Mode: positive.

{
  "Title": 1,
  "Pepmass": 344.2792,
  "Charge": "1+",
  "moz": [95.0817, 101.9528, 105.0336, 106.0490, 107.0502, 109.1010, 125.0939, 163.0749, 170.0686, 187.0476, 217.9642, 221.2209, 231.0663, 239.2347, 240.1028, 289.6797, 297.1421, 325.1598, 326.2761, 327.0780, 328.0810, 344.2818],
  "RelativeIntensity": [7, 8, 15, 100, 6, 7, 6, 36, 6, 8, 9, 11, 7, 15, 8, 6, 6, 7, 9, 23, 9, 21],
  "ion": ["", "", "C7H5O+", "C3H8NO3+", "", "C8H13+", "C8H13O+", "C10H11O2+", "", "", "", "", "", "C16H31O+", "", "", "", "", "", "", "", ""]
}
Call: Ion formula C19H38NO4+; adduct and structure open. RT = 5.8 min

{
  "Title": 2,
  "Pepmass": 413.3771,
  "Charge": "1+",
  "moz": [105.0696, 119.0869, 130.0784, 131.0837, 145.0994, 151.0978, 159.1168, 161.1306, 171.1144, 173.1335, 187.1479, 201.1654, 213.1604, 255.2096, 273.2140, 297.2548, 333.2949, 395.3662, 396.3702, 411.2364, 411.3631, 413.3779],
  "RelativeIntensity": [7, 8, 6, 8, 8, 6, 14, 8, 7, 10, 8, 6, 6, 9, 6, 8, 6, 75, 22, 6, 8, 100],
  "ion": ["C8H9+", "", "", "C10H11+", "C11H13+", "", "C12H15+", "C12H17+", "C13H15+", "C13H17+", "C14H19+", "", "C16H21+", "C19H27+", "", "C22H33+", "", "C29H47+ loss of H2O", "", "", "", "C29H49O+ precursor"]
}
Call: Ion formula C29H49O+; adduct and structure open. RT = 6.8 min

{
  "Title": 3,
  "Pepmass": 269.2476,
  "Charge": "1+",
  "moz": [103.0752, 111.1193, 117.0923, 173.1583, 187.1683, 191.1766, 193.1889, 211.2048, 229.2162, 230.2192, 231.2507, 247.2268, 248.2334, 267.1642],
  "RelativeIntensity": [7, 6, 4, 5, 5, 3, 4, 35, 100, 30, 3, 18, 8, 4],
  "ion": ["C5H11O2+", "", "", "", "C11H23O2+ loss of C6H10", "", "", "C14H27O+ loss of C3H6O", "C14H29O2+ loss of C3H4", "", "", "", "", ""]
}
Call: Ion formula C17H33O2+; adduct and structure open. Likely class: Fatty Acyls. RT = 7.0 min

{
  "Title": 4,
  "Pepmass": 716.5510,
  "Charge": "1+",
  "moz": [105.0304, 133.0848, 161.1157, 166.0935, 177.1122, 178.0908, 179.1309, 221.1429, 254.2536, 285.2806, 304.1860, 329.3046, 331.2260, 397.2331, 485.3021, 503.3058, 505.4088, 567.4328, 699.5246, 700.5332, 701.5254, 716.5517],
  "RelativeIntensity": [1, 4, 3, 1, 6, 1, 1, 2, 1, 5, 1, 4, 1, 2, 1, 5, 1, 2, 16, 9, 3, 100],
  "ion": ["", "C6H13O3+", "C8H17O3+", "", "C8H17O4+", "", "", "", "", "C18H37O2+", "", "C20H41O3+", "C21H31O3+", "", "", "C22H47O12+", "", "", "C36H75O12+ loss of NH3", "", "", "C36H78NO12+ precursor"]
}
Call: Ion C36H78NO12+, likely [M+NH4]+ of C36H74O12; structure open. Likely class: Organooxygen compounds. RT = 7.2 min.
Structure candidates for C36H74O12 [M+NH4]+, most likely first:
  CCCCCCCCCCCCCCOCCOCCOCCOCCOCCOCCOCCOCCOCCOCCOCCO, p=52%
  something else, p=48%

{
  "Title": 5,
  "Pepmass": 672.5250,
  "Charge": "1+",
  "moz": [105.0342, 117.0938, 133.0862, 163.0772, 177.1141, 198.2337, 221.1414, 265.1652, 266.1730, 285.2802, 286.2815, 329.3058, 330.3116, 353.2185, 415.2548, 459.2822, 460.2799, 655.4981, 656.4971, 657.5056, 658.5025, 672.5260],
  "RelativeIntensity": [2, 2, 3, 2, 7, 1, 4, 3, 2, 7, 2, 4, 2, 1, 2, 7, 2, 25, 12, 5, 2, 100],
  "ion": ["C7H5O+", "", "C6H13O3+", "", "", "", "", "C12H25O6+", "C15H24NO3+", "C18H37O2+", "", "", "C23H40N+", "", "C18H39O10+", "C20H43O11+", "", "C34H71O11+ loss of NH3", "C33H70NO11+ loss of CH4", "", "", "C34H74NO11+ precursor"]
}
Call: Ion formula C34H74NO11+; adduct and structure open. Likely class: Organooxygen compounds. RT = 7.3 min

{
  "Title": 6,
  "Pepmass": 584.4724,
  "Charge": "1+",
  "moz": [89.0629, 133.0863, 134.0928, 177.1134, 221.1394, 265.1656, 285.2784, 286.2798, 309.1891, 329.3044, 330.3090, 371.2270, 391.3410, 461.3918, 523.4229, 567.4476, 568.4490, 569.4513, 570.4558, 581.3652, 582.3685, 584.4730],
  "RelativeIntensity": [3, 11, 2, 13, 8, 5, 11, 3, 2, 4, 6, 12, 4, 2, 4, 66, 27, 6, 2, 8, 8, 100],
  "ion": ["", "C6H13O3+", "", "", "", "", "C18H37O2+", "", "", "", "", "C16H35O9+", "C22H47O5+", "", "C28H59O8+ loss of C2H7NO", "C30H63O9+ loss of NH3", "", "", "", "", "", "C30H66NO9+ precursor"]
}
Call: Ion formula C30H66NO9+; adduct and structure open. RT = 7.3 min

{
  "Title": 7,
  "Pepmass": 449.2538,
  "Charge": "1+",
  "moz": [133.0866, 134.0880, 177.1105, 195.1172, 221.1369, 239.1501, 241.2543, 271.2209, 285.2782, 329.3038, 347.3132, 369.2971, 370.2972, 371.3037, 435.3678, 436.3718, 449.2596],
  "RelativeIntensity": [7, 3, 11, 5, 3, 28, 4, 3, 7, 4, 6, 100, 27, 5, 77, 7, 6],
  "ion": ["C6H13O3+", "", "C8H17O4+", "", "", "C10H23O6+", "", "", "C18H37O2+", "", "", "C20H42NaO4+ loss of SO3", "", "", "", "", ""]
}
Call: Ion C20H42NaO7S+, likely [M+Na]+ of C20H42O7S; structure open. Likely class: Organic sulfuric acids and derivatives. RT = 7.4 min.
Structure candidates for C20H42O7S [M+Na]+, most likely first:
  2-[2-(2-tetradecoxyethoxy)ethoxy]ethyl hydrogen sulfate, CCCCCCCCCCCCCCOCCOCCOCCOS(=O)(=O)O, p=43%
  something else, p=57%

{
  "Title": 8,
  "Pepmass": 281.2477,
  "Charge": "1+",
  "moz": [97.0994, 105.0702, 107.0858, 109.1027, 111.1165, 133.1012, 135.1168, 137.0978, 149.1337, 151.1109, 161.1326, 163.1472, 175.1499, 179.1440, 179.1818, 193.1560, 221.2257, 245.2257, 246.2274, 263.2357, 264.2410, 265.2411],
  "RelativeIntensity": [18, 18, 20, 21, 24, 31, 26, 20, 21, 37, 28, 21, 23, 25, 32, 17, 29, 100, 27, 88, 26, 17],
  "ion": ["C7H13+", "C8H9+", "C8H11+", "", "C8H15+", "C10H13+", "C10H15+", "", "", "C10H15O+", "", "C12H19+", "", "C12H19O+", "", "C13H21O+ loss of C5H12O", "C16H29+ loss of C2H4O2", "C18H29+ loss of 2 H2O", "", "C18H31O+ loss of H2O", "", ""]
}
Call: Ion C18H33O2+, likely [M+H]+ of C18H32O2; structure open. RT = 7.5 min

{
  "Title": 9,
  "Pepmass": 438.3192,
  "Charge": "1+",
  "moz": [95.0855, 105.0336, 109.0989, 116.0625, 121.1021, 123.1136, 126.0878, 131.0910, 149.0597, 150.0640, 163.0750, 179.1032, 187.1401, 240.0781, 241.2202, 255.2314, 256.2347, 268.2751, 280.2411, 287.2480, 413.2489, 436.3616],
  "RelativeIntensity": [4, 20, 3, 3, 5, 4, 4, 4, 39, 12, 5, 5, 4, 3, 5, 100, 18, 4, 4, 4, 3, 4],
  "ion": ["", "C7H5O+", "", "", "C9H13+", "", "", "", "C9H9O2+", "", "C10H11O2+", "", "", "", "", "C16H31O2+", "", "", "", "", "", ""]
}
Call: Ion C25H44NO5+, likely [M+NH4]+ of C25H40O5; structure open. RT = 8.2 min.
Structure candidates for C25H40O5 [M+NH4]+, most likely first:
  CCCCCCCCCCCCCC(=O)OCCOCCOC(=O)c1ccccc1 (in silico), p=21%
  something else, p=79%

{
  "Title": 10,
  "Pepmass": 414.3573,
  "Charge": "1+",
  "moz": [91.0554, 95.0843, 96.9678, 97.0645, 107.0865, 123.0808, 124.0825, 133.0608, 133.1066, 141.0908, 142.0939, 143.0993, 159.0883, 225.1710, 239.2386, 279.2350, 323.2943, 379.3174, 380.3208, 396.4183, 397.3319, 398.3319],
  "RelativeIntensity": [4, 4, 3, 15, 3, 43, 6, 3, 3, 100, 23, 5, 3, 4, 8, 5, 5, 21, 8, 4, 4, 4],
  "ion": ["", "", "", "C6H9O+", "", "C8H11O+", "", "", "", "C8H13O2+", "", "", "", "", "", "", "C21H39O2+ loss of C3H9NO2", "C24H43O3+ loss of H2O + NH3", "", "", "C24H45O4+ loss of NH3", ""]
}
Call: Ion C24H48NO4+, likely [M+NH4]+ of C24H44O4; structure open. RT = 8.4 min

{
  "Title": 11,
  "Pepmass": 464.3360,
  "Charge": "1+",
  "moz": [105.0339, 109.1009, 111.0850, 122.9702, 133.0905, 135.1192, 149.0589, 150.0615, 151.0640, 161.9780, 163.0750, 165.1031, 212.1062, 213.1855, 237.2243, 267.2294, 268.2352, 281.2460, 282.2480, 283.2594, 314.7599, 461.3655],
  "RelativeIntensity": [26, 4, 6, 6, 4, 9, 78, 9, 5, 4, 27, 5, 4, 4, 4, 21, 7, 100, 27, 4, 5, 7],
  "ion": ["C7H5O+", "C8H13+", "", "", "", "", "C9H9O2+", "", "", "", "C10H11O2+", "", "C14H14NO+", "C13H25O2+", "", "C17H31O2+", "", "C18H33O2+", "", "C18H35O2+", "", ""]
}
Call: Ion formula C27H46NO5+; adduct and structure open. This ion alone may not settle the call. RT = 8.4 min

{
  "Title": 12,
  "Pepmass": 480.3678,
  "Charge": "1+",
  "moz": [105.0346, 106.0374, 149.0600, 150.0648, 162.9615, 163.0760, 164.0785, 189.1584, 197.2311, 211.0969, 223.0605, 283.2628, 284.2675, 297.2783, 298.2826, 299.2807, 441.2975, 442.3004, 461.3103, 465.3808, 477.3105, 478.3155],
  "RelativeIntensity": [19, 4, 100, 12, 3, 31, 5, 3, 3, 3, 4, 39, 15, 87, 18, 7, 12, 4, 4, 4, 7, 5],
  "ion": ["C7H5O+", "", "C9H9O2+", "", "", "C10H11O2+", "", "", "", "", "", "C18H35O2+", "", "C19H37O2+", "", "", "", "", "", "", "", ""]
}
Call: Ion C28H50NO5+, likely [M+NH4]+ of C28H46O5; structure open. RT = 9.0 min

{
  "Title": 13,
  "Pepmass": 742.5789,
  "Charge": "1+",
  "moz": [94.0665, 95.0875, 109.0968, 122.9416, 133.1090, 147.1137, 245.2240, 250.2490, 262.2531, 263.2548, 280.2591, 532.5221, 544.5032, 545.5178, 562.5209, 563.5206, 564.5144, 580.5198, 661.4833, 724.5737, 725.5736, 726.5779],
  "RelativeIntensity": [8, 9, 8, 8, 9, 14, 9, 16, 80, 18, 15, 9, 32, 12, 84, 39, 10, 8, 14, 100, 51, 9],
  "ion": ["C6H8N+", "", "", "", "", "", "C18H29+", "C17H32N+", "C18H32N+", "", "C18H34NO+", "", "C36H66NO2+", "", "C36H68NO3+", "C40H67O+", "C39H66NO+", "", "", "C42H78NO8+ loss of H2O", "", ""]
}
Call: Ion C42H80NO9+, likely [M+H]+ of C42H79NO9; structure open. Likely class: Sphingolipids. RT = 9.3 min

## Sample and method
Organism or sample type: Homo sapiens
Acquired on: maXis
Sample metadata: material: skin swab
Dataset: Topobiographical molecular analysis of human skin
